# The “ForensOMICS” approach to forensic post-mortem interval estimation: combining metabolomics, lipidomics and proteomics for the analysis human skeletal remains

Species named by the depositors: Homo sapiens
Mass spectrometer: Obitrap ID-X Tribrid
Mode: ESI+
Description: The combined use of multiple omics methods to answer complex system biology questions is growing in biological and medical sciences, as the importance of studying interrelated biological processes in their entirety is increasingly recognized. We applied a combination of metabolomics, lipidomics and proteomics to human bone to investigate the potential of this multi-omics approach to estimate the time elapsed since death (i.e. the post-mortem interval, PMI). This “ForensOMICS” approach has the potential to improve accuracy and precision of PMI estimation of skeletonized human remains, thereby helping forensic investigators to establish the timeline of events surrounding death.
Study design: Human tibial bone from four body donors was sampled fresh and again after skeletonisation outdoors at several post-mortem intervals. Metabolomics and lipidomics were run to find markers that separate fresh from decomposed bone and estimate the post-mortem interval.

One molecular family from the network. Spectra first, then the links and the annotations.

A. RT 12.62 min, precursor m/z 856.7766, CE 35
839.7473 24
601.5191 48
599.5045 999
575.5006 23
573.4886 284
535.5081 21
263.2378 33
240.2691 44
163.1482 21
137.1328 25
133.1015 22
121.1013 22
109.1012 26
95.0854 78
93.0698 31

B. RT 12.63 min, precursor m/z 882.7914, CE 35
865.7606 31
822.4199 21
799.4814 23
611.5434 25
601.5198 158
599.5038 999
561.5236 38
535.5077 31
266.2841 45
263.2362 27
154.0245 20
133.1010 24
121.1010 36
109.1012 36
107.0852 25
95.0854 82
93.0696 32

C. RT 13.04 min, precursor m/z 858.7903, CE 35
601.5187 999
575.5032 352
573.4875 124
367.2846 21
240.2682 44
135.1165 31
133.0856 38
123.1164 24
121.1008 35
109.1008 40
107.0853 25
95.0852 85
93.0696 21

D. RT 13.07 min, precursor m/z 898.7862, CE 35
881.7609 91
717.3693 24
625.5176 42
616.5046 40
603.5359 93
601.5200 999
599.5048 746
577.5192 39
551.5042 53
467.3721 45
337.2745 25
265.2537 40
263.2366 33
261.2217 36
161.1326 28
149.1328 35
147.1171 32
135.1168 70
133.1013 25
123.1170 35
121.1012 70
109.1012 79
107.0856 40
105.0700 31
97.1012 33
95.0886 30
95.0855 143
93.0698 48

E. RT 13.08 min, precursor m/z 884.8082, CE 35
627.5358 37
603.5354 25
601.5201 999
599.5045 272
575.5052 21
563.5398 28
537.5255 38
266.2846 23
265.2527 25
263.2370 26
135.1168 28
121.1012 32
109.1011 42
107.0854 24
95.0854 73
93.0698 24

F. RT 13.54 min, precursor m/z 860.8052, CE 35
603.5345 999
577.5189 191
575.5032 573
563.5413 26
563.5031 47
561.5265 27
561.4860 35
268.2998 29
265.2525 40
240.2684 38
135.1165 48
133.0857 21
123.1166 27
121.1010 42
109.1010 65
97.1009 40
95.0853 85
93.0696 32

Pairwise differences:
C vs A: delta m/z 2.0137, +H2
E vs C: delta m/z 26.0179, +C2H2
F vs C: delta m/z 2.0148, +H2
B vs A: delta m/z 26.0148, +C2H2
D vs E: delta m/z 13.9780, +O -H2

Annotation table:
C: Main product ions: 601.5187 C39H69O4+, 575.5032 C37H67O4+, 573.4875 C37H65O4+, 240.2682 C16H34N+, 109.1008 C8H13+, 95.0852 C7H11+. Ion C55H104NO5+, likely [M+NH4]+ of C55H100O5; structure open. Class: Glycerolipids.
A: Ion C55H102NO5+, likely [M+NH4]+ of C55H98O5; structure open. Class: Glycerolipids.
E: Ion C57H106NO5+, likely [M+NH4]+ of C57H102O5; structure open. Class: Glycerolipids.
F: Ion C55H106NO5+, likely [M+NH4]+ of C55H102O5; structure open. Class: Glycerolipids.
B: Ion C57H104NO5+, likely [M+NH4]+ of C57H100O5; structure open. Class: Glycerolipids.
D: Ion C57H104NO6+, likely [M+NH4]+ of C57H100O6; structure open. Class: Glycerolipids.
